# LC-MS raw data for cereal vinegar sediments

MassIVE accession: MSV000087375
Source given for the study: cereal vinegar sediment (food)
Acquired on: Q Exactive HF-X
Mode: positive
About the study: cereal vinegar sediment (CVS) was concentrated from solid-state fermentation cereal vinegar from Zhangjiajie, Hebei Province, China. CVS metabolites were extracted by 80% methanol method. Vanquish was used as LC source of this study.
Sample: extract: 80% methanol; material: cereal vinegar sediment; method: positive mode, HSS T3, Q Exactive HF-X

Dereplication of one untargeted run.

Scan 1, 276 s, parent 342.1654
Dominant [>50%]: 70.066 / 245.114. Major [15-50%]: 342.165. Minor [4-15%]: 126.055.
Ion C15H24N3O6+, likely [M+H]+ of C15H23N3O6; structure open.
Possible structures for C15H23N3O6 [M+H]+ (probability): Pro-Pro-Glu, O=C(O)CCC(NC(=O)C1CCCN1C(=O)C1CCCN1)C(=O)O (0.46); other (0.54)
Peak formulas, by exact mass: 342.165: C15H24N3O6+ (precursor); 245.114: C10H17N2O5+ (loss of C5H7NO); 126.055: C6H8NO2+; 70.066: C4H8N+

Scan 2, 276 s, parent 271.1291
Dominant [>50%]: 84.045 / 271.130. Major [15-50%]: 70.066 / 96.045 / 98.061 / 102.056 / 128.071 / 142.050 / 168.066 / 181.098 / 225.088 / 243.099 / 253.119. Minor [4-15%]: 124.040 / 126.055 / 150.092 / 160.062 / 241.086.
Tentative composition C12H19N2O5+. May be an in-source fragment.
Peak formulas, by exact mass: 271.130: C12H19N2O5+ (precursor); 253.119: C12H17N2O4+ (loss of H2O); 243.099: C10H15N2O5+ (loss of C2H4); 225.088: C10H13N2O4+ (loss of C2H6O); 181.098: C9H13N2O2+ (loss of C3H6O3); 168.066: C8H10NO3+; 160.062: C6H10NO4+; 150.092: C9H12NO+; 142.050: C6H8NO3+; 128.071: C6H10NO2+; 126.055: C6H8NO2+; 124.040: C6H6NO2+; 102.056: C4H8NO2+; 98.061: C5H8NO+; 96.045: C5H6NO+; 84.045: C4H6NO+; 70.066: C4H8N+

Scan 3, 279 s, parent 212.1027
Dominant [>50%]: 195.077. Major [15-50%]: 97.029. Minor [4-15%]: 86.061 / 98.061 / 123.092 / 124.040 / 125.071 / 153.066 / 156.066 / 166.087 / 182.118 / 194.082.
Ion formula C9H14N3O3+; adduct and structure open.
Peak formulas, by exact mass: 195.077: C9H11N2O3+ (loss of NH3); 156.066: C7H10NO3+ (loss of C2H4N2); 153.066: C7H9N2O2+ (loss of C2H5NO); 125.071: C6H9N2O+ (loss of C3H5NO2); 124.040: C6H6NO2+ (loss of C3H8N2O); 123.092: C7H11N2+ (loss of C2H3NO3); 98.061: C5H8NO+; 97.029: C5H5O2+; 86.061: C4H8NO+

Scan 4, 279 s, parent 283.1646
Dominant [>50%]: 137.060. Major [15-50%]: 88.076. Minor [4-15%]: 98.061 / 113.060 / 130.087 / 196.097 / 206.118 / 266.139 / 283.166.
Ion C14H23N2O4+; neutral C14H22N2O4, RDBE 5; structure open.
Peak formulas, by exact mass: 283.166: C14H23N2O4+ (precursor); 206.118: C12H16NO2+ (loss of C2H7NO2); 196.097: C10H14NO3+ (loss of C4H9NO); 137.060: C8H9O2+; 130.087: C6H12NO2+; 113.060: C6H9O2+; 98.061: C5H8NO+; 88.076: C4H10NO+

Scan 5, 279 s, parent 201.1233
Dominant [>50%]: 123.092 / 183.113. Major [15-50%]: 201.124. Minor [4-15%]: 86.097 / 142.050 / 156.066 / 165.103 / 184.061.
Ion formula C9H17N2O3+; adduct and structure open.
Peak formulas, by exact mass: 201.124: C9H17N2O3+ (precursor); 183.113: C9H15N2O2+ (loss of H2O); 165.103: C9H13N2O+ (loss of 2 H2O); 156.066: C7H10NO3+ (loss of C2H7N); 142.050: C6H8NO3+ (loss of C3H9N); 123.092: C7H11N2+ (loss of C2H6O3); 86.097: C5H12N+

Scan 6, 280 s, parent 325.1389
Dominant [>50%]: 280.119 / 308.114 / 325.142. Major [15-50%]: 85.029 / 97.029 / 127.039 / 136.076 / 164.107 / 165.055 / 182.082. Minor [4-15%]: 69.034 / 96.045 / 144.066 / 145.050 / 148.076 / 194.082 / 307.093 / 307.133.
Ion formula C15H21N2O6+; adduct and structure open. Likely class: Carboxylic acids and derivatives.
Peak formulas, by exact mass: 325.142: C15H21N2O6+ (precursor); 308.114: C15H18NO6+ (loss of NH3); 280.119: C14H18NO5+ (loss of CH3NO); 194.082: C10H12NO3+; 182.082: C9H12NO3+; 165.055: C9H9O3+; 164.107: C10H14NO+; 148.076: C9H10NO+; 145.050: C6H9O4+; 144.066: C6H10NO3+; 136.076: C8H10NO+; 127.039: C6H7O3+; 97.029: C5H5O2+; 96.045: C5H6NO+; 85.029: C4H5O2+; 69.034: C4H5O+

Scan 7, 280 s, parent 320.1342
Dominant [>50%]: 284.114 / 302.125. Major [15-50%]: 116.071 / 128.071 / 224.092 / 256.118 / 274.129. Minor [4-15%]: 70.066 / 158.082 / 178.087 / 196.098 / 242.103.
Ion formula C13H22NO8+; adduct and structure open. Likely class: Carboxylic acids and derivatives.
Peak formulas, by exact mass: 302.125: C13H20NO7+ (loss of H2O); 284.114: C13H18NO6+ (loss of 2 H2O); 274.129: C12H20NO6+ (loss of CH2O2); 256.118: C12H18NO5+ (loss of CH2O2 + H2O); 242.103: C11H16NO5+ (loss of C2H6O3); 224.092: C11H14NO4+ (loss of C2H8O4); 196.098: C10H14NO3+; 178.087: C10H12NO2+; 158.082: C7H12NO3+; 128.071: C6H10NO2+; 116.071: C5H10NO2+; 70.066: C4H8N+

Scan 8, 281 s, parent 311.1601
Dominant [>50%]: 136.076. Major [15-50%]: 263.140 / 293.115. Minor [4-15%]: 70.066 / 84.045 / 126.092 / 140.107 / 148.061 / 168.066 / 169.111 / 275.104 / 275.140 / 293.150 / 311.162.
Tentative composition C15H23N2O5+. Another ion of the same compound would help confirm this.
Peak formulas, by exact mass: 311.162: C15H23N2O5+ (precursor); 293.150: C15H21N2O4+ (loss of H2O); 275.140: C15H19N2O3+ (loss of 2 H2O); 263.140: C14H19N2O3+ (loss of CH4O2); 168.066: C8H10NO3+; 148.061: C5H10NO4+; 140.107: C8H14NO+; 136.076: C8H10NO+; 126.092: C7H12NO+; 84.045: C4H6NO+; 70.066: C4H8N+

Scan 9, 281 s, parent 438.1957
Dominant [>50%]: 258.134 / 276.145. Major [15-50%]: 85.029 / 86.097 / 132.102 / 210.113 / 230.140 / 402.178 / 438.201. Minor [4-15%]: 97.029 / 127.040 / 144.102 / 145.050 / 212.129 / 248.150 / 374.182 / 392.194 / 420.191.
Ion formula C18H32NO11+; adduct and structure open.
Peak formulas, by exact mass: 438.201: C18H32NO11+ (precursor); 402.178: C18H28NO9+ (loss of 2 H2O); 392.194: C17H30NO9+ (loss of CH2O2); 374.182: C17H28NO8+ (loss of CH2O2 + H2O); 276.145: C12H22NO6+; 258.134: C12H20NO5+; 248.150: C11H22NO5+; 230.140: C11H20NO4+; 212.129: C11H18NO3+; 210.113: C11H16NO3+; 145.050: C6H9O4+; 144.102: C7H14NO2+; 132.102: C6H14NO2+; 127.040: C6H7O3+; 97.029: C5H5O2+; 86.097: C5H12N+; 85.029: C4H5O2+

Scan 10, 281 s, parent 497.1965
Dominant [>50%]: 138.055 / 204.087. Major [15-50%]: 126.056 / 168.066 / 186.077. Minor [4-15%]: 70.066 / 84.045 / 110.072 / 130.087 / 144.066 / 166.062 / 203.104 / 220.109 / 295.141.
[M+H]+, C19H32N2O13, CC(=O)NC1C(OC2C(CO)OC(O)C(NC(C)=O)C2OC(C)C(=O)O)OC(CO)C(O)C1O, (NAG)(NAM)-None [level 2]. Class: Organic oxygen compounds / Organooxygen compounds.
Peak formulas, by exact mass: 204.087: C8H14NO5+ HexNAc oxonium; 186.077: C8H12NO4+; 168.066: C8H10NO3+; 144.066: C6H10NO3+; 138.055: C7H8NO2+; 126.056: C6H8NO2+; 84.045: C4H6NO+

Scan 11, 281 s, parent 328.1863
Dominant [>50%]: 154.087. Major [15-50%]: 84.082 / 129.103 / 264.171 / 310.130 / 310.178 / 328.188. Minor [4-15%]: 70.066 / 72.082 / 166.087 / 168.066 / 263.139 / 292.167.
Tentative composition C15H26N3O5+.
Peak formulas, by exact mass: 328.188: C15H26N3O5+ (precursor); 310.178: C15H24N3O4+ (loss of H2O); 292.167: C15H22N3O3+ (loss of 2 H2O); 264.171: C14H22N3O2+ (loss of CH2O2 + H2O); 263.139: C14H19N2O3+ (loss of CH7NO2); 168.066: C8H10NO3+; 166.087: C9H12NO2+; 154.087: C8H12NO2+; 129.103: C6H13N2O+; 84.082: C5H10N+; 72.082: C4H10N+; 70.066: C4H8N+

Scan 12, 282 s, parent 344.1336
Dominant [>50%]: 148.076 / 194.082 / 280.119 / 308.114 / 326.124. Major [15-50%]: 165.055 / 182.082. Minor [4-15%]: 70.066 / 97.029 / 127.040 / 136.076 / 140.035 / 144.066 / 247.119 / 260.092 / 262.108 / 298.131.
Ion formula C15H22NO8+; adduct and structure open. Likely class: Carboxylic acids and derivatives.
Peak formulas, by exact mass: 326.124: C15H20NO7+ (loss of H2O); 308.114: C15H18NO6+ (loss of 2 H2O); 280.119: C14H18NO5+ (loss of CH2O2 + H2O); 262.108: C14H16NO4+ (loss of CH6O4); 260.092: C14H14NO4+ (loss of CH8O4); 247.119: C11H19O6+ (loss of C4H3NO2); 194.082: C10H12NO3+; 182.082: C9H12NO3+; 165.055: C9H9O3+; 148.076: C9H10NO+; 144.066: C6H10NO3+; 140.035: C6H6NO3+; 136.076: C8H10NO+; 127.040: C6H7O3+; 97.029: C5H5O2+; 70.066: C4H8N+

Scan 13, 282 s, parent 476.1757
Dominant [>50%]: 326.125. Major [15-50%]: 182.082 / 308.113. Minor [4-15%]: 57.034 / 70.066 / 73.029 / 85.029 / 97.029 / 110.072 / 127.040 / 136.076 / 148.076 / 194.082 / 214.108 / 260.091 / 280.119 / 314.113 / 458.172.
Ion formula C20H30NO12+; adduct and structure open. Likely class: Carboxylic acids and derivatives.
Peak formulas, by exact mass: 326.125: C15H20NO7+; 308.113: C15H18NO6+; 280.119: C14H18NO5+; 260.091: C11H16O7+•; 214.108: C10H16NO4+; 194.082: C10H12NO3+; 182.082: C9H12NO3+; 148.076: C9H10NO+; 136.076: C8H10NO+; 127.040: C6H7O3+; 97.029: C5H5O2+; 85.029: C4H5O2+; 73.029: C3H5O2+; 70.066: C4H8N+; 57.034: C3H5O+

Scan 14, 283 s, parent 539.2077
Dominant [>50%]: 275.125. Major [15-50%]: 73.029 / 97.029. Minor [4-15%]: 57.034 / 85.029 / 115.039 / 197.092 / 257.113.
Ion formula C21H35N2O14+; adduct and structure open. Likely class: Carboxylic acids and derivatives.
Peak formulas, by exact mass: 275.125: C11H19N2O6+; 197.092: C9H13N2O3+; 115.039: C5H7O3+; 97.029: C5H5O2+; 85.029: C4H5O2+; 73.029: C3H5O2+; 57.034: C3H5O+

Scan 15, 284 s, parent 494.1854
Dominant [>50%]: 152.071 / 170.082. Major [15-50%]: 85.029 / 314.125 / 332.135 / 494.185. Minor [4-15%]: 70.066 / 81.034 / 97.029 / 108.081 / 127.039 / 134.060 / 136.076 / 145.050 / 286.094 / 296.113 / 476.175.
Ion C20H32NO13+, likely [M+H]+ of C20H31NO13; structure open.
Peak formulas, by exact mass: 494.185: C20H32NO13+ (precursor); 332.135: C14H22NO8+; 314.125: C14H20NO7+; 286.094: C12H16NO7+; 170.082: C8H12NO3+; 152.071: C8H10NO2+; 145.050: C6H9O4+; 136.076: C8H10NO+; 134.060: C8H8NO+; 127.039: C6H7O3+; 108.081: C7H10N+; 97.029: C5H5O2+; 85.029: C4H5O2+; 81.034: C5H5O+; 70.066: C4H8N+

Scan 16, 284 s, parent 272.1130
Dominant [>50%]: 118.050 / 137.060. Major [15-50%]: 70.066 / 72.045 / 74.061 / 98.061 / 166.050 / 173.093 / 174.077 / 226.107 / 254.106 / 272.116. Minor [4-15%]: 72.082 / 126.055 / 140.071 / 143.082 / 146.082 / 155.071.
Ion C12H18NO6+, likely [M+H]+ of C12H17NO6; structure open.
Peak formulas, by exact mass: 272.116: C12H18NO6+ (precursor); 174.077: C7H12NO4+ (loss of C5H6O2); 166.050: C8H8NO3+; 155.071: C8H11O3+; 146.082: C6H12NO3+; 140.071: C7H10NO2+; 137.060: C8H9O2+; 126.055: C6H8NO2+; 118.050: C4H8NO3+; 98.061: C5H8NO+; 74.061: C3H8NO+; 72.082: C4H10N+; 72.045: C3H6NO+; 70.066: C4H8N+

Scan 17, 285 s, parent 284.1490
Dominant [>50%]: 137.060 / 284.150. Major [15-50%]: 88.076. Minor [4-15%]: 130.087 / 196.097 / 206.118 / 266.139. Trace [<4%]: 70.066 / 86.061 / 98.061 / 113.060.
Ion C14H22NO5+, likely [M+H]+ of C14H21NO5; structure open.
Peak formulas, by exact mass: 284.150: C14H22NO5+ (precursor); 266.139: C14H20NO4+ (loss of H2O); 206.118: C12H16NO2+ (loss of C2H6O3); 196.097: C10H14NO3+ (loss of C4H8O2); 137.060: C8H9O2+; 130.087: C6H12NO2+; 113.060: C6H9O2+; 98.061: C5H8NO+; 88.076: C4H10NO+; 86.061: C4H8NO+; 70.066: C4H8N+

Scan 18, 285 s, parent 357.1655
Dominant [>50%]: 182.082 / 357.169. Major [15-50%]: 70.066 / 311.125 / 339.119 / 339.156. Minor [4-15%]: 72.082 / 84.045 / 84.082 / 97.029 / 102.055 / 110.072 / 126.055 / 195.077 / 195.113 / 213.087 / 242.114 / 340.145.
Ion C16H25N2O7+; neutral C16H24N2O7, RDBE 6; structure open.
Peak formulas, by exact mass: 357.169: C16H25N2O7+ (precursor); 339.156: C16H23N2O6+ (loss of H2O); 311.125: C14H19N2O6+ (loss of C2H6O); 213.087: C9H13N2O4+; 195.113: C10H15N2O2+; 195.077: C9H11N2O3+; 182.082: C9H12NO3+; 126.055: C6H8NO2+; 102.055: C4H8NO2+; 97.029: C5H5O2+; 84.082: C5H10N+; 84.045: C4H6NO+; 72.082: C4H10N+; 70.066: C4H8N+

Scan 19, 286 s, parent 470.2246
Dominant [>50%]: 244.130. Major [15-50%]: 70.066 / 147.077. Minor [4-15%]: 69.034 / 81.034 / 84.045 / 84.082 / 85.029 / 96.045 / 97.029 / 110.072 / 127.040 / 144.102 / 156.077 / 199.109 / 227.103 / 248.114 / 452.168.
Ion formula C20H32N5O8+; adduct and structure open. Likely class: Polypeptides.
Peak formulas, by exact mass: 248.114: C10H18NO6+; 244.130: C10H18N3O4+; 227.103: C8H13N5O3+•; 199.109: C9H15N2O3+; 156.077: C6H10N3O2+; 147.077: C5H11N2O3+; 144.102: C7H14NO2+; 127.040: C6H7O3+; 110.072: C5H8N3+; 97.029: C5H5O2+; 96.045: C5H6NO+; 85.029: C4H5O2+; 84.082: C5H10N+; 84.045: C4H6NO+; 81.034: C5H5O+; 70.066: C4H8N+; 69.034: C4H5O+

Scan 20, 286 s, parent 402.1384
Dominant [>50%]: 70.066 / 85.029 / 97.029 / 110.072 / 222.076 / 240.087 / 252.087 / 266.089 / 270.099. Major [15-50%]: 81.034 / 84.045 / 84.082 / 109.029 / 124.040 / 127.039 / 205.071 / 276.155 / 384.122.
Ion formula C17H24NO10+; adduct and structure open.
Peak formulas, by exact mass: 270.099: C12H16NO6+; 266.089: C9H16NO8+; 252.087: C12H14NO5+; 240.087: C11H14NO5+; 205.071: C8H13O6+; 127.039: C6H7O3+; 124.040: C6H6NO2+; 109.029: C6H5O2+; 97.029: C5H5O2+; 85.029: C4H5O2+; 84.082: C5H10N+; 84.045: C4H6NO+; 81.034: C5H5O+; 70.066: C4H8N+

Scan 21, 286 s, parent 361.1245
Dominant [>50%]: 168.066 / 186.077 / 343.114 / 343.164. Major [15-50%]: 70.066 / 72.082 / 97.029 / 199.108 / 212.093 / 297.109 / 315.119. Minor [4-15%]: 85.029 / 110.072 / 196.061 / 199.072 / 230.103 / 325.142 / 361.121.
Ion formula C14H21N2O9+; adduct and structure open.
Peak formulas, by exact mass: 343.114: C14H19N2O8+ (loss of H2O); 315.119: C13H19N2O7+ (loss of CH2O2); 297.109: C13H17N2O6+ (loss of CH2O2 + H2O); 230.103: C10H16NO5+; 212.093: C10H14NO4+; 199.108: C9H15N2O3+; 199.072: C8H11N2O4+; 196.061: C9H10NO4+; 186.077: C8H12NO4+; 168.066: C8H10NO3+; 97.029: C5H5O2+; 85.029: C4H5O2+; 72.082: C4H10N+; 70.066: C4H8N+

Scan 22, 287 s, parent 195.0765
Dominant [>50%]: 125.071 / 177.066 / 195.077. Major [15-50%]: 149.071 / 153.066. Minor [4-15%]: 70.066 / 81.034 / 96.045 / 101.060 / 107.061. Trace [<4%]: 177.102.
Ion formula C9H11N2O3+; adduct and structure open.
Peak formulas, by exact mass: 195.077: C9H11N2O3+ (precursor); 177.066: C9H9N2O2+ (loss of H2O); 153.066: C7H9N2O2+ (loss of C2H2O); 149.071: C8H9N2O+ (loss of CH2O2); 125.071: C6H9N2O+ (loss of C3H2O2); 107.061: C6H7N2+ (loss of C3H4O3); 101.060: C5H9O2+ (loss of C4H2N2O); 96.045: C5H6NO+ (loss of C4H5NO2); 81.034: C5H5O+; 70.066: C4H8N+

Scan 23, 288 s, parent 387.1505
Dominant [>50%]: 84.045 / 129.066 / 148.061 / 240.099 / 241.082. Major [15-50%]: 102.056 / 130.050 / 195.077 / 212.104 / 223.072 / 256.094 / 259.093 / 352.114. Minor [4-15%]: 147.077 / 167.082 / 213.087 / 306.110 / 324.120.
Ion C15H23N4O8+, likely [M+H]+ of C15H22N4O8; structure open.
Peak formulas, by exact mass: 324.120: C14H18N3O6+ (loss of CH5NO2); 306.110: C14H16N3O5+ (loss of CH7NO3); 256.094: C10H14N3O5+; 241.082: C10H13N2O5+; 240.099: C10H14N3O4+; 223.072: C10H11N2O4+; 212.104: C9H14N3O3+; 195.077: C9H11N2O3+; 167.082: C8H11N2O2+; 148.061: C5H10NO4+; 147.077: C5H11N2O3+; 130.050: C5H8NO3+; 129.066: C5H9N2O2+; 102.056: C4H8NO2+; 84.045: C4H6NO+

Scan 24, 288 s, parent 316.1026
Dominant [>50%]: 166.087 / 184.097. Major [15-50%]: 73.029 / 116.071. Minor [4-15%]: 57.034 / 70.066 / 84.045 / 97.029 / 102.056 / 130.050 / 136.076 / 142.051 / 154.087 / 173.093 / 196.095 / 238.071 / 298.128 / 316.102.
Level 4: C13H18NO8+.
Peak formulas, by exact mass: 316.102: C13H18NO8+ (precursor); 238.071: C11H12NO5+ (loss of C2H6O3); 184.097: C9H14NO3+; 166.087: C9H12NO2+; 154.087: C8H12NO2+; 142.051: C6H8NO3+; 136.076: C8H10NO+; 130.050: C5H8NO3+; 116.071: C5H10NO2+; 102.056: C4H8NO2+; 97.029: C5H5O2+; 84.045: C4H6NO+; 73.029: C3H5O2+; 70.066: C4H8N+; 57.034: C3H5O+

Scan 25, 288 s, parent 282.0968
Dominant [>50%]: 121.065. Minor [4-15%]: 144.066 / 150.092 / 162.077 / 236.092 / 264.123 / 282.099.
Ion formula C13H16NO6+; adduct and structure open.
Peak formulas, by exact mass: 282.099: C13H16NO6+ (precursor); 236.092: C12H14NO4+ (loss of CH2O2); 162.077: C6H12NO4+; 150.092: C9H12NO+; 144.066: C6H10NO3+; 121.065: C8H9O+

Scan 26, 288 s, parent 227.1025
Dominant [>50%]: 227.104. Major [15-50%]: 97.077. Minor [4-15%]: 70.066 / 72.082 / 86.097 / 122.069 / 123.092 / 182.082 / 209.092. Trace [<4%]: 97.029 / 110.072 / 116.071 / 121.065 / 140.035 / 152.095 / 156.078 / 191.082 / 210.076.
Ion formula C10H15N2O4+; adduct and structure open.
Peak formulas, by exact mass: 227.104: C10H15N2O4+ (precursor); 209.092: C10H13N2O3+ (loss of H2O); 191.082: C10H11N2O2+ (loss of 2 H2O); 182.082: C9H12NO3+ (loss of CH3NO); 152.095: C8H12N2O+•; 140.035: C6H6NO3+ (loss of C4H9NO); 123.092: C7H11N2+; 121.065: C8H9O+; 116.071: C5H10NO2+; 97.077: C5H9N2+; 97.029: C5H5O2+; 86.097: C5H12N+; 72.082: C4H10N+; 70.066: C4H8N+

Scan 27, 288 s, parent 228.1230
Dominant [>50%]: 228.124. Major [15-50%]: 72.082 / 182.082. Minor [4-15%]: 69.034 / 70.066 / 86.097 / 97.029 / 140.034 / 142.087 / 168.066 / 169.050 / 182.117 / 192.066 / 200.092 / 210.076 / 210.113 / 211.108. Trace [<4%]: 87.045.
Ion formula C11H18NO4+; adduct and structure open.
Peak formulas, by exact mass: 228.124: C11H18NO4+ (precursor); 210.113: C11H16NO3+ (loss of H2O); 200.092: C9H14NO4+ (loss of C2H4); 182.082: C9H12NO3+ (loss of C2H6O); 169.050: C8H9O4+ (loss of C3H9N); 168.066: C8H10NO3+ (loss of C3H8O); 142.087: C7H12NO2+ (loss of C4H6O2); 140.034: C6H6NO3+ (loss of C5H12O); 97.029: C5H5O2+; 87.045: C4H7O2+; 86.097: C5H12N+; 72.082: C4H10N+; 70.066: C4H8N+; 69.034: C4H5O+

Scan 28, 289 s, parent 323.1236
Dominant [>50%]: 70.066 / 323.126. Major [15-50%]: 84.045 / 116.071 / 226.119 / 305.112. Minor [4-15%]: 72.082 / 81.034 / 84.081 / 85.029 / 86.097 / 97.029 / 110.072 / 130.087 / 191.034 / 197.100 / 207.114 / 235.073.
Ion formula C15H19N2O6+; adduct and structure open. Another ion of the same compound would help confirm this.
Peak formulas, by exact mass: 323.126: C15H19N2O6+ (precursor); 235.073: C11H11N2O4+ (loss of C4H8O2); 207.114: C11H15N2O2+; 191.034: C10H7O4+; 130.087: C6H12NO2+; 116.071: C5H10NO2+; 97.029: C5H5O2+; 86.097: C5H12N+; 85.029: C4H5O2+; 84.081: C5H10N+; 84.045: C4H6NO+; 81.034: C5H5O+; 72.082: C4H10N+; 70.066: C4H8N+

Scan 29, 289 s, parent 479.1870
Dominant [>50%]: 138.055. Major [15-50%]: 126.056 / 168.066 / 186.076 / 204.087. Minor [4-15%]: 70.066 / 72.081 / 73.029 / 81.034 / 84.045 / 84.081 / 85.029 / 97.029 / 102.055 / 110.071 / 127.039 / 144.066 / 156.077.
Ion formula C19H31N2O12+; adduct and structure open. Likely class: Organooxygen compounds.
Peak formulas, by exact mass: 204.087: C8H14NO5+; 186.076: C8H12NO4+; 168.066: C8H10NO3+; 144.066: C6H10NO3+; 138.055: C7H8NO2+; 127.039: C6H7O3+; 126.056: C6H8NO2+; 102.055: C4H8NO2+; 97.029: C5H5O2+; 85.029: C4H5O2+; 84.081: C5H10N+; 84.045: C4H6NO+; 81.034: C5H5O+; 73.029: C3H5O2+; 72.081: C4H10N+; 70.066: C4H8N+
